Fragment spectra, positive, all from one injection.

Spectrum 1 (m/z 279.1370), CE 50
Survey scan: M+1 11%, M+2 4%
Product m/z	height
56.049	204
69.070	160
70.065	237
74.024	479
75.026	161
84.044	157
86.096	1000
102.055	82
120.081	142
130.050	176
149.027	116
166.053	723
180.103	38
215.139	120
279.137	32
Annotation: Likely formula C11H22N2O4S ([M+H]+, ion C11H23N2O4S+). Retention 485 s.
Structure candidates for C11H22N2O4S [M+H]+, most likely first: Ile-Met(O), CCC(C)C(N)C(=O)NC(CC[S+](C)[O-])C(=O)O 0.32; CC(C)CC(N)C(=O)NC(CCS(C)=O)C(=O)O 0.09; none of these 0.59
Peaks: 56.049 C3H6N+; 69.070 C5H9+; 70.065 C4H8N+; 74.024 C2H4NO2+; 84.044 C4H6NO+ loss of C7H17NO3S; 86.096 C5H12N+ loss of C6H11NO4S; 102.055 C4H8NO2+ loss of C7H15NO2S; 120.081 C8H10N+ loss of C3H13NO4S; 130.050 C5H8NO3+ loss of C6H15NOS; 149.027 C5H9O3S+ loss of C6H14N2O; 166.053 C5H12NO3S+ loss of C6H11NO; 215.139 C10H19N2O3+ loss of CH4OS; 279.137 C11H23N2O4S+ (precursor)

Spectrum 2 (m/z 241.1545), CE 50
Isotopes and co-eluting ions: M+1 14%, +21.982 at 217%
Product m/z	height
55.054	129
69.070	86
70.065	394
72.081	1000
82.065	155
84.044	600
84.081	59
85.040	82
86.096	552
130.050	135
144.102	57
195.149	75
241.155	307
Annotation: Ion formula C12H21N2O3+; adduct and structure open. Class: Carboxylic acids and derivatives. Retention 484 s.
Peaks: 55.054 C4H7+ loss of C8H14N2O3; 69.070 C5H9+ loss of C7H12N2O3; 70.065 C4H8N+ loss of C8H13NO3; 72.081 C4H10N+ loss of C8H11NO3; 82.065 C5H8N+ loss of C7H13NO3; 84.044 C4H6NO+ loss of C8H15NO2; 84.081 C5H10N+ loss of C7H11NO3; 85.040 C3H5N2O+ loss of C9H16O2; 86.096 C5H12N+ loss of C7H9NO3; 130.050 C5H8NO3+ loss of C7H13N; 144.102 C7H14NO2+ loss of C5H7NO; 195.149 C11H19N2O+ loss of CH2O2; 241.155 C12H21N2O3+ (precursor)

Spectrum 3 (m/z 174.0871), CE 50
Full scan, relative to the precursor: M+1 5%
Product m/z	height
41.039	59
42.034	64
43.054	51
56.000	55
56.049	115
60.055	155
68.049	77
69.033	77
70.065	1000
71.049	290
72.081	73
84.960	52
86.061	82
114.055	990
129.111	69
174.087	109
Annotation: Likely formula C6H11N3O3 ([M+H]+, ion C6H12N3O3+). Retention 482 s.
Structure candidates for C6H11N3O3 [M+H]+, most likely first: 2-oxoarginine, N=C(N)NCCCC(=O)C(=O)O 0.48; 5-(hydrazinylmethylideneamino)-2-oxopentanoic acid, NN=CNCCCC(=O)C(=O)O 0.04; none of these 0.48
Peaks: 41.039 C3H5+ loss of C3H7N3O3; 42.034 C2H4N+ loss of C4H8N2O3; 43.054 C3H7+ loss of C3H5N3O3; 56.049 C3H6N+ loss of C3H6N2O3; 68.049 C4H6N+ loss of C2H6N2O3; 69.033 C4H5O+ loss of C2H7N3O2; 70.065 C4H8N+ loss of C2H4N2O3; 71.049 C4H7O+ loss of C2H5N3O2; 72.081 C4H10N+ loss of C2H2N2O3; 86.061 C4H8NO+ loss of C2H4N2O2; 114.055 C5H8NO2+ loss of CH4N2O; 174.087 C6H12N3O3+ (precursor)

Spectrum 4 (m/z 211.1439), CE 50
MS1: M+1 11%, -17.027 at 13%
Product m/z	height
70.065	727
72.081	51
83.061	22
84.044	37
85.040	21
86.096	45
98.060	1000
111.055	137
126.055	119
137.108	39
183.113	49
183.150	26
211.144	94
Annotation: Ion formula C11H19N2O2+; adduct and structure open. Retention 485 s.
Peaks: 70.065 C4H8N+ loss of C7H11NO2; 72.081 C4H10N+ loss of C7H9NO2; 86.096 C5H12N+ loss of C6H7NO2; 98.060 C5H8NO+ loss of C6H11NO; 111.055 C5H7N2O+ loss of C6H12O; 126.055 C6H8NO2+ loss of C5H11N; 183.113 C9H15N2O2+ loss of C2H4; 211.144 C11H19N2O2+ (precursor)

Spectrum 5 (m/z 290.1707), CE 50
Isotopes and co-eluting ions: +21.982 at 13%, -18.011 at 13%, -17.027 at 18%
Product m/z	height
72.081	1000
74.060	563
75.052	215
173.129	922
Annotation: Ion formula C12H24N3O5+; adduct and structure open. Retention 486 s.
Structure candidates for C12H23N3O5 [M+H]+, most likely first: Thr-Val-Ala, CC(NC(=O)C(NC(=O)C(N)C(C)O)C(C)C)C(=O)O 0.11; none of these 0.89
Peaks: 72.081 C4H10N+; 74.060 C3H8NO+; 173.129 C8H17N2O2+ loss of C4H7NO3

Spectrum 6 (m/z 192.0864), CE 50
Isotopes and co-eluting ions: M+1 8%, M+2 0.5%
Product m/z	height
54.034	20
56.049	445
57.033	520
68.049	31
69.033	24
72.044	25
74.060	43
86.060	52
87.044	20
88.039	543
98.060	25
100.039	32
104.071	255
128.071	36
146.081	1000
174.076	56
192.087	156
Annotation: Likely formula C7H13NO5 ([M+H]+, ion C7H14NO5+). Class: Carboxylic acids and derivatives. Retention 484 s.
Structure candidates for C7H13NO5 [M+H]+, most likely first: CC1(C(=O)O)NC(CO)(CO)CO1 0.34; none of these 0.66
Peaks: 56.049 C3H6N+ loss of C4H8O5; 57.033 C3H5O+ loss of C4H9NO4; 74.060 C3H8NO+ loss of C4H6O4; 86.060 C4H8NO+ loss of C3H6O4; 88.039 C3H6NO2+ loss of C4H8O3; 104.071 C4H10NO2+ loss of C3H4O3; 146.081 C6H12NO3+ loss of CH2O2; 174.076 C7H12NO4+ loss of H2O; 192.087 C7H14NO5+ (precursor)

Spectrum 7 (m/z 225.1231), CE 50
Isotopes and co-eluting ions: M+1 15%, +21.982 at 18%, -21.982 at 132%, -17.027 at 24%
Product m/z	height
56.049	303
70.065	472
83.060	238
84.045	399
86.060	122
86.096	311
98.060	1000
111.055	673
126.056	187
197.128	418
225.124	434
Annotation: Ion formula C11H17N2O3+; adduct and structure open. Retention 485 s.
Peaks: 56.049 C3H6N+ loss of C8H11NO3; 70.065 C4H8N+ loss of C7H9NO3; 83.060 C4H7N2+ loss of C7H10O3; 84.045 C4H6NO+ loss of C7H11NO2; 86.060 C4H8NO+ loss of C7H9NO2; 86.096 C5H12N+ loss of C6H5NO3; 98.060 C5H8NO+ loss of C6H9NO2; 111.055 C5H7N2O+ loss of C6H10O2; 126.056 C6H8NO2+ loss of C5H9NO; 197.128 C10H17N2O2+ loss of CO; 225.124 C11H17N2O3+ (precursor)

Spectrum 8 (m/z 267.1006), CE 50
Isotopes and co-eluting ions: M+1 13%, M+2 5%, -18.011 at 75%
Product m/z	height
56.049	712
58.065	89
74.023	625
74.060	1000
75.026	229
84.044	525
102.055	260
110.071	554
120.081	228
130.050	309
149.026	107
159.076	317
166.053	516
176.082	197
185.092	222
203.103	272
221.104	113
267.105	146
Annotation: Likely formula C9H18N2O5S ([M+H]+, ion C9H19N2O5S+). Class: Carboxylic acids and derivatives. Retention 483 s.
Peaks: 56.049 C3H6N+; 58.065 C3H8N+; 74.023 C2H4NO2+ loss of C7H15NO3S; 74.060 C3H8NO+ loss of C6H11NO4S; 84.044 C4H6NO+ loss of C5H13NO4S; 102.055 C4H8NO2+ loss of C5H11NO3S; 120.081 C8H10N+ loss of CH9NO5S; 130.050 C5H8NO3+ loss of C4H11NO2S; 149.026 C5H9O3S+ loss of C4H10N2O2; 159.076 C6H11N2O3+ loss of C3H8O2S; 166.053 C5H12NO3S+ loss of C4H7NO2; 185.092 C8H13N2O3+ loss of CH6O2S; 203.103 C8H15N2O4+ loss of CH4OS

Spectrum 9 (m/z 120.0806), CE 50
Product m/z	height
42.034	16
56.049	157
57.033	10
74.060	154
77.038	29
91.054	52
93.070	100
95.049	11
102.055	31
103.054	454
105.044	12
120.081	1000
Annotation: Ion formula C8H10N+; adduct and structure open. Possibly formed in the source. Retention 486 s.
Peaks: 56.049 C3H6N+ loss of C5H4; 77.038 C6H5+ loss of C2H5N; 91.054 C7H7+ loss of CH3N; 93.070 C7H9+ loss of HCN; 103.054 C8H7+ loss of NH3; 120.081 C8H10N+ (precursor)

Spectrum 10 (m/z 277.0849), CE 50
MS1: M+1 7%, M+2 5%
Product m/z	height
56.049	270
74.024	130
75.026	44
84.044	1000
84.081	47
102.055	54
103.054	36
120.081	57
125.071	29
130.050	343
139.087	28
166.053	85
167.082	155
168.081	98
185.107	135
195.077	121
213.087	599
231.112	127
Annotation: Ion formula C10H17N2O5S+; adduct and structure open. Retention 483 s.
Structure candidates, most likely first: C[S+]([O-])CCC(NC(=O)C(N)CCC(=O)O)C(=O)O as [M+H-H2O]+ 0.15; CS(=O)CCC(NC(=O)C1CCC(=O)N1)C(=O)O as [M+H]+ (in silico) 0.06; none of these 0.79
Peaks: 56.049 C3H6N+; 74.024 C2H4NO2+; 84.044 C4H6NO+ loss of C6H11NO4S; 84.081 C5H10N+ loss of C5H7NO5S; 102.055 C4H8NO2+ loss of C6H9NO3S; 120.081 C8H10N+ loss of C2H7NO5S; 130.050 C5H8NO3+ loss of C5H9NO2S; 166.053 C5H12NO3S+ loss of C5H5NO2; 167.082 C8H11N2O2+ loss of C2H6O3S; 195.077 C9H11N2O3+ loss of CH6O2S; 213.087 C9H13N2O4+ loss of CH4OS

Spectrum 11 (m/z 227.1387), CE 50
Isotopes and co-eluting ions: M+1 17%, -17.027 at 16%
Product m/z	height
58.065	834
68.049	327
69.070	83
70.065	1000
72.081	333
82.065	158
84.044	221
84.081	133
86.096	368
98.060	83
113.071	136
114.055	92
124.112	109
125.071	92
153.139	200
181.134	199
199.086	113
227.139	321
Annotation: Likely formula C11H18N2O3 ([M+H]+, ion C11H19N2O3+). Class: Carboxylic acids and derivatives. Retention 485 s.
Structure candidates for C11H18N2O3 [M+H]+, most likely first: cyclo(L-Leu-L-4-Hyp), CC(C)CC1NC(=O)C2CC(O)CN2C1=O 0.12; CC(C)CC1NC(=O)C2C(O)CCN2C1=O 0.10; CCC(C)C1NC(=O)C2C(O)CCN2C1=O 0.07; CCC(C)C1NC(=O)C2CCC(O)N2C1=O 0.04; Staphyloamide A, CCC(C)C1NC(=O)C2(O)CCCN2C1=O 0.04; none of these 0.63
Peaks: 58.065 C3H8N+ loss of C8H11NO3; 68.049 C4H6N+ loss of C7H13NO3; 69.070 C5H9+ loss of C6H10N2O3; 70.065 C4H8N+ loss of C7H11NO3; 72.081 C4H10N+ loss of C7H9NO3; 82.065 C5H8N+ loss of C6H11NO3; 84.044 C4H6NO+ loss of C7H13NO2; 84.081 C5H10N+ loss of C6H9NO3; 86.096 C5H12N+ loss of C6H7NO3; 98.060 C5H8NO+ loss of C6H11NO2; 113.071 C5H9N2O+ loss of C6H10O2; 114.055 C5H8NO2+ loss of C6H11NO; 124.112 C8H14N+ loss of C3H5NO3; 125.071 C6H9N2O+ loss of C5H10O2; 153.139 C9H17N2+ loss of C2H2O3; 181.134 C10H17N2O+ loss of CH2O2; 227.139 C11H19N2O3+ (precursor)

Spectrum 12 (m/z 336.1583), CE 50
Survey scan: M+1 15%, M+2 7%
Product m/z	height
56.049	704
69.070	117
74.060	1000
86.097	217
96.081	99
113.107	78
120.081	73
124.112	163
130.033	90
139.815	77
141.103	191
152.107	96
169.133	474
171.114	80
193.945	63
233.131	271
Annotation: Likely formula C13H25N3O5S ([M+H]+, ion C13H26N3O5S+). Class: Polypeptides. Retention 483 s.
Peaks: 56.049 C3H6N+; 69.070 C5H9+; 74.060 C3H8NO+; 86.097 C5H12N+; 96.081 C6H10N+; 113.107 C6H13N2+; 120.081 C8H10N+; 124.112 C8H14N+; 130.033 C5H8NOS+; 141.103 C7H13N2O+ loss of C6H13NO4S; 152.107 C9H14NO+ loss of C4H12N2O4S; 169.133 C9H17N2O+ loss of C4H9NO4S; 171.114 C8H15N2O2+ loss of C5H11NO3S; 233.131 C10H21N2O2S+ loss of C3H5NO3

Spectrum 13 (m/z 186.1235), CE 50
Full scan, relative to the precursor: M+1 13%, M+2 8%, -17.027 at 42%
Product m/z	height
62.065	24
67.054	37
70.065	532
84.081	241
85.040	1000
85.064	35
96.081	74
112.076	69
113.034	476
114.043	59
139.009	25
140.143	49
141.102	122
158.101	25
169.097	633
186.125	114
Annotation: Ion formula C8H16N3O2+; adduct and structure open. Retention 486 s.
Structure candidates for C8H15N3O2 [M+H]+, most likely first: NCCCCC1NC(=O)CNC1=O 0.34; none of these 0.66
Peaks: 70.065 C4H8N+ loss of C4H8N2O2; 84.081 C5H10N+ loss of C3H6N2O2; 85.040 C3H5N2O+ loss of C5H11NO; 96.081 C6H10N+ loss of C2H6N2O2; 112.076 C6H10NO+ loss of C2H6N2O; 113.034 C4H5N2O2+ loss of C4H11N; 141.102 C7H13N2O+ loss of CH3NO; 169.097 C8H13N2O2+ loss of NH3; 186.125 C8H16N3O2+ (precursor)

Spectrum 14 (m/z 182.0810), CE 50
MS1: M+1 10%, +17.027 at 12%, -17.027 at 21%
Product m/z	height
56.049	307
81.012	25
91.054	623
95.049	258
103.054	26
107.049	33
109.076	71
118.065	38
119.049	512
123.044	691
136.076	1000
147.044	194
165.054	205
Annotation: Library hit: Tyrosine; C9H11NO3; [M+H]+; NC(Cc1ccc(O)cc1)C(=O)O. Retention 484 s.
Peaks: 91.054 C7H7+ loss of C2H5NO3; 95.049 C6H7O+ loss of C3H5NO2; 103.054 C8H7+ loss of CH5NO3; 107.049 C7H7O+ loss of C2H5NO2; 118.065 C8H8N+ loss of CH2O2 + H2O; 119.049 C8H7O+ loss of CH5NO2; 123.044 C7H7O2+ loss of C2H5NO; 136.076 C8H10NO+ loss of CH2O2; 147.044 C9H7O2+ loss of H2O + NH3; 165.054 C9H9O3+ loss of NH3

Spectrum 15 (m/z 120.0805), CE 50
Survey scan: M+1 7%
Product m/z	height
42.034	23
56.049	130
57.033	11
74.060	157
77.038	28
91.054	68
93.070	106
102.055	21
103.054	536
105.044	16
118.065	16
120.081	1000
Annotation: Ion formula C8H10N+; adduct and structure open. Possibly formed in the source. Retention 482 s.
Peaks: 42.034 C2H4N+ loss of C6H6; 56.049 C3H6N+ loss of C5H4; 77.038 C6H5+ loss of C2H5N; 91.054 C7H7+ loss of CH3N; 93.070 C7H9+ loss of HCN; 103.054 C8H7+ loss of NH3; 120.081 C8H10N+ (precursor)

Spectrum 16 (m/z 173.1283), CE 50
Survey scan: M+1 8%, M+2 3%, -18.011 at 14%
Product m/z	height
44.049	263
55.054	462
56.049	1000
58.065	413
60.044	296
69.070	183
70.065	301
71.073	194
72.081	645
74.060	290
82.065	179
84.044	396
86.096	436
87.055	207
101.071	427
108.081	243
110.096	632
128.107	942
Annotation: Ion formula C8H17N2O2+; adduct and structure open. Retention 486 s.
Peaks: 44.049 C2H6N+ loss of C6H11NO2; 55.054 C4H7+ loss of C4H10N2O2; 56.049 C3H6N+ loss of C5H11NO2; 58.065 C3H8N+ loss of C5H9NO2; 60.044 C2H6NO+ loss of C6H11NO; 69.070 C5H9+ loss of C3H8N2O2; 70.065 C4H8N+ loss of C4H9NO2; 72.081 C4H10N+ loss of C4H7NO2; 74.060 C3H8NO+ loss of C5H9NO; 82.065 C5H8N+ loss of C3H9NO2; 84.044 C4H6NO+ loss of C4H11NO; 86.096 C5H12N+ loss of C3H5NO2; 87.055 C3H7N2O+ loss of C5H10O; 101.071 C4H9N2O+ loss of C4H8O; 108.081 C7H10N+ loss of CH7NO2; 110.096 C7H12N+ loss of CH5NO2; 128.107 C7H14NO+ loss of CH3NO

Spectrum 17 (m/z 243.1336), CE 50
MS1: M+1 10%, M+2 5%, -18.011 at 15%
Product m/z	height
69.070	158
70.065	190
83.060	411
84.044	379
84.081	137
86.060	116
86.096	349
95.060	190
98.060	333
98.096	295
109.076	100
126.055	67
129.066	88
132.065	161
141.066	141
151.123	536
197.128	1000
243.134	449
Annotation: Ion formula C11H19N2O4+; adduct and structure open. Possibly formed in the source. Retention 483 s.
Peaks: 69.070 C5H9+ loss of C6H10N2O4; 70.065 C4H8N+ loss of C7H11NO4; 83.060 C4H7N2+ loss of C7H12O4; 84.044 C4H6NO+ loss of C7H13NO3; 84.081 C5H10N+ loss of C6H9NO4; 86.060 C4H8NO+ loss of C7H11NO3; 86.096 C5H12N+ loss of C6H7NO4; 95.060 C5H7N2+ loss of C6H12O4; 98.060 C5H8NO+ loss of C6H11NO3; 98.096 C6H12N+ loss of C5H7NO4; 109.076 C6H9N2+ loss of C5H10O4; 126.055 C6H8NO2+ loss of C5H11NO2; 129.066 C5H9N2O2+ loss of C6H10O2; 132.065 C5H10NO3+ loss of C6H9NO; 141.066 C6H9N2O2+ loss of C5H10O2; 151.123 C9H15N2+ loss of C2H4O4; 197.128 C10H17N2O2+ loss of CH2O2; 243.134 C11H19N2O4+ (precursor)

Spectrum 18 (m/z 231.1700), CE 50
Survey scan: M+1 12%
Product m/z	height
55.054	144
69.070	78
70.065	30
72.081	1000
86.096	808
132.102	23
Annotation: [M+H]+ of ValylIsoleucine (C11H22N2O3); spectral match. CCC(C)C(NC(=O)C(N)C(C)C)C(=O)O Regioisomers cannot be ruled out by MS2. Retention 483 s.
Peaks: 55.054 C4H7+ loss of C7H16N2O3; 70.065 C4H8N+ loss of C7H15NO3; 72.081 C4H10N+ loss of C7H13NO3; 86.096 C5H12N+ loss of C6H11NO3; 132.102 C6H14NO2+ loss of C5H9NO

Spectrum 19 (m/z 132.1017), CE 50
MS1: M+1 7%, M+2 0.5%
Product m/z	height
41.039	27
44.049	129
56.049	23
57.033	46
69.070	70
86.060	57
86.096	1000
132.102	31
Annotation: Formula C6H13NO2, ion [M+H]+. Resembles Leucine (CC(C)CC(N)C(=O)O) but not peak for peak; possibly an isomer. Ambiguous: Norleucine (CCCCC(N)C(=O)O) fits too. Retention 483 s.
Peaks: 41.039 C3H5+ loss of C3H9NO2; 44.049 C2H6N+ loss of C4H8O2; 69.070 C5H9+ loss of CH5NO2; 86.096 C5H12N+ loss of CH2O2; 132.102 C6H14NO2+ (precursor)

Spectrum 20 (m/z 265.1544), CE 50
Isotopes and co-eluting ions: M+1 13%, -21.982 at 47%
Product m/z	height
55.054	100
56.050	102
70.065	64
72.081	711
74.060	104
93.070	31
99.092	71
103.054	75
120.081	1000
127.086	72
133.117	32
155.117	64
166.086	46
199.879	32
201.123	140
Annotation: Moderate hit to Valylphenylalanine, C(C)(C)C(N)C(O)=NC(Cc1ccccc1)C(=O)O; C14H20N2O3 as [M+H]+. The formula is firmer than the structure. Retention 485 s.
Peaks: 72.081 C4H10N+ loss of C10H11NO3; 93.070 C7H9+ loss of C7H12N2O3; 103.054 C8H7+ loss of C6H14N2O3; 120.081 C8H10N+ loss of C6H11NO3; 166.086 C9H12NO2+ loss of C5H9NO

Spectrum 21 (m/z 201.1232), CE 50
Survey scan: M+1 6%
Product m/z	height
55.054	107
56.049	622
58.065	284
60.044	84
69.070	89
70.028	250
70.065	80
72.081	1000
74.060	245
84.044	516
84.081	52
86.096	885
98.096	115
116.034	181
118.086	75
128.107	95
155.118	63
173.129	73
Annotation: Ion formula C9H17N2O3+; adduct and structure open. Retention 486 s.
Peaks: 55.054 C4H7+ loss of C5H10N2O3; 56.049 C3H6N+ loss of C6H11NO3; 58.065 C3H8N+ loss of C6H9NO3; 60.044 C2H6NO+ loss of C7H11NO2; 69.070 C5H9+ loss of C4H8N2O3; 70.028 C3H4NO+ loss of C6H13NO2; 70.065 C4H8N+ loss of C5H9NO3; 72.081 C4H10N+ loss of C5H7NO3; 74.060 C3H8NO+ loss of C6H9NO2; 84.044 C4H6NO+ loss of C5H11NO2; 84.081 C5H10N+ loss of C4H7NO3; 86.096 C5H12N+ loss of C4H5NO3; 98.096 C6H12N+ loss of C3H5NO3; 116.034 C4H6NO3+ loss of C5H11N; 118.086 C5H12NO2+ loss of C4H5NO; 128.107 C7H14NO+ loss of C2H3NO2; 155.118 C8H15N2O+ loss of CH2O2

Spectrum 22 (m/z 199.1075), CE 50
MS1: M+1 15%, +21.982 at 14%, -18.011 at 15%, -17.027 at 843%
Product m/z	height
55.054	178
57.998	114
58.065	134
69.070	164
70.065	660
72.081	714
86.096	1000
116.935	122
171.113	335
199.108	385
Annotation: Likely formula C9H14N2O3 ([M+H]+, ion C9H15N2O3+). Retention 485 s.
Peaks: 55.054 C4H7+ loss of C5H8N2O3; 58.065 C3H8N+ loss of C6H7NO3; 69.070 C5H9+ loss of C4H6N2O3; 70.065 C4H8N+ loss of C5H7NO3; 72.081 C4H10N+ loss of C5H5NO3; 86.096 C5H12N+ loss of C4H3NO3; 171.113 C8H15N2O2+ loss of CO; 199.108 C9H15N2O3+ (precursor)

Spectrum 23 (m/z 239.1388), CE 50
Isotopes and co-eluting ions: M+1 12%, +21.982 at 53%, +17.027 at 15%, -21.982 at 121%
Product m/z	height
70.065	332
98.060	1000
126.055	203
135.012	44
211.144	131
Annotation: Ion formula C12H19N2O3+; adduct and structure open. Retention 486 s.
Structure candidates for C12H18N2O3 [M+H]+, most likely first: O=C1CCCN1CC(=O)N1CC(O)(C2CC2)C1 0.14; none of these 0.86
Peaks: 70.065 C4H8N+ loss of C8H11NO3; 98.060 C5H8NO+ loss of C7H11NO2; 126.055 C6H8NO2+ loss of C6H11NO; 211.144 C11H19N2O2+ loss of CO

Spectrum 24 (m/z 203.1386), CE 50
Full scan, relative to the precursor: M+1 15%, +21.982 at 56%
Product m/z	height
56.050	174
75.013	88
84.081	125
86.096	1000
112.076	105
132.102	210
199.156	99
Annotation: Likely formula C9H18N2O3 ([M+H]+, ion C9H19N2O3+). Retention 482 s.
Structure candidates for C9H18N2O3 [M+H]+, most likely first: Ala-Leu, CC(C)CC(NC(=O)C(C)N)C(=O)O 0.26; Ala-Ile, CCC(C)C(NC(=O)C(C)N)C(=O)O 0.10; none of these 0.64
Peaks: 56.050 C3H6N+ loss of C6H13NO3; 84.081 C5H10N+ loss of C4H9NO3; 86.096 C5H12N+ loss of C4H7NO3; 112.076 C6H10NO+ loss of C3H9NO2; 132.102 C6H14NO2+ loss of C3H5NO

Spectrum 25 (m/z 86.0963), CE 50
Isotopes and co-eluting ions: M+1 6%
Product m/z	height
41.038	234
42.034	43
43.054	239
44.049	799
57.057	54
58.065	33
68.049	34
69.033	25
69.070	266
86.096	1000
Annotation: Ion formula C5H12N+; adduct and structure open. Possibly formed in the source. Retention 484 s.
Peaks: 41.038 C3H5+ loss of C2H7N; 42.034 C2H4N+ loss of C3H8; 43.054 C3H7+ loss of C2H5N; 44.049 C2H6N+ loss of C3H6; 58.065 C3H8N+ loss of C2H4; 69.070 C5H9+ loss of NH3; 86.096 C5H12N+ (precursor)

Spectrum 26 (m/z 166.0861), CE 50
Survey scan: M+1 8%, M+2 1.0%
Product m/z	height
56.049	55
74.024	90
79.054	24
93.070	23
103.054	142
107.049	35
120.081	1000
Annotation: Phenylalanine, C9H11NO2, [M+H]+, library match (level 2). SMILES NC(Cc1ccccc1)C(=O)O. Retention 486 s.
Peaks: 79.054 C6H7+ loss of C3H5NO2; 93.070 C7H9+ loss of C2H3NO2; 103.054 C8H7+ loss of CH5NO2; 107.049 C7H7O+ loss of C2H5NO; 120.081 C8H10N+ loss of CH2O2

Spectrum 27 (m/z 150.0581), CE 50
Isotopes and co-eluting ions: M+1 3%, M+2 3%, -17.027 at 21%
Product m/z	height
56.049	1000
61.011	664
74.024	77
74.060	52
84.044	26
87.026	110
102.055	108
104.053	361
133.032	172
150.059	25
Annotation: [M+H]+, C5H11NO2S, CSCCC(N)C(=O)O, Methionine [level 2]. Retention 485 s.
Peaks: 56.049 C3H6N+ loss of C2H6O2S; 61.011 C2H5S+ loss of C3H7NO2; 74.024 C2H4NO2+ loss of C3H8S; 74.060 C3H8NO+ loss of C2H4OS; 84.044 C4H6NO+ loss of CH6OS; 87.026 C4H7S+ loss of CH5NO2; 102.055 C4H8NO2+ loss of CH4S; 104.053 C4H10NS+ loss of CH2O2; 133.032 C5H9O2S+ loss of NH3; 150.059 C5H12NO2S+ (precursor)

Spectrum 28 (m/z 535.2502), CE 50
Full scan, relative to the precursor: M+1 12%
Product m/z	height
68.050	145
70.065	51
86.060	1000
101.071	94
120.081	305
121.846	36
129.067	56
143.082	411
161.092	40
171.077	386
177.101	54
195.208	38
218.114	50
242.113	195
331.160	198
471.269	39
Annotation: Likely formula C24H34N6O8 ([M+H]+, ion C24H35N6O8+). Class: Carboxylic acids and derivatives. Retention 482 s.
Structure candidates for C24H34N6O8 [M+H]+, most likely first: CC(NC(=O)C(C)NC(=O)CNC(=O)C1CC(O)CN1C(=O)C(Cc1ccccc1)NC(=O)CN)C(=O)O (in silico) 0.19; none of these 0.81
Peaks: 68.050 C4H6N+; 70.065 C4H8N+; 86.060 C4H8NO+; 101.071 C4H9N2O+; 120.081 C8H10N+; 129.067 C5H9N2O2+; 143.082 C6H11N2O2+; 161.092 C6H13N2O3+; 171.077 C7H11N2O3+; 177.101 C10H13N2O+; 242.113 C10H16N3O4+; 331.160 C13H23N4O6+

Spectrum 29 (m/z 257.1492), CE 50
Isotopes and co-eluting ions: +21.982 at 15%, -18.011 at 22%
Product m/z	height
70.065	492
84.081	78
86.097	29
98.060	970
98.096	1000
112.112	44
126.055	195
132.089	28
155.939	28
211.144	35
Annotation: Likely formula C12H20N2O4 ([M+H]+, ion C12H21N2O4+). Retention 482 s.
Structure candidates for C12H20N2O4 [M+H]+, most likely first: CCC(C)C(NC(=O)CN1CCCC1=O)C(=O)O 0.10; CC(C)CC(NC(=O)C1CCCN1C=O)C(=O)O (in silico) 0.06; CCC(C)C(NC(=O)C1CCCN1C=O)C(=O)O (in silico) 0.05; CC(C)CC(NC(=O)CN1CCCC1=O)C(=O)O 0.03; none of these 0.76
Peaks: 70.065 C4H8N+ loss of C8H13NO4; 84.081 C5H10N+ loss of C7H11NO4; 98.060 C5H8NO+ loss of C7H13NO3; 98.096 C6H12N+ loss of C6H9NO4; 112.112 C7H14N+ loss of C5H7NO4; 126.055 C6H8NO2+ loss of C6H13NO2

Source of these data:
Species: Escherichia coli
Mass spectrometer: Thermo Orbitrap Exploris 240
Sample metadata: time: 0 h; dose: 4x MIC; strain: clinical isolate; material: culture supernatant
Data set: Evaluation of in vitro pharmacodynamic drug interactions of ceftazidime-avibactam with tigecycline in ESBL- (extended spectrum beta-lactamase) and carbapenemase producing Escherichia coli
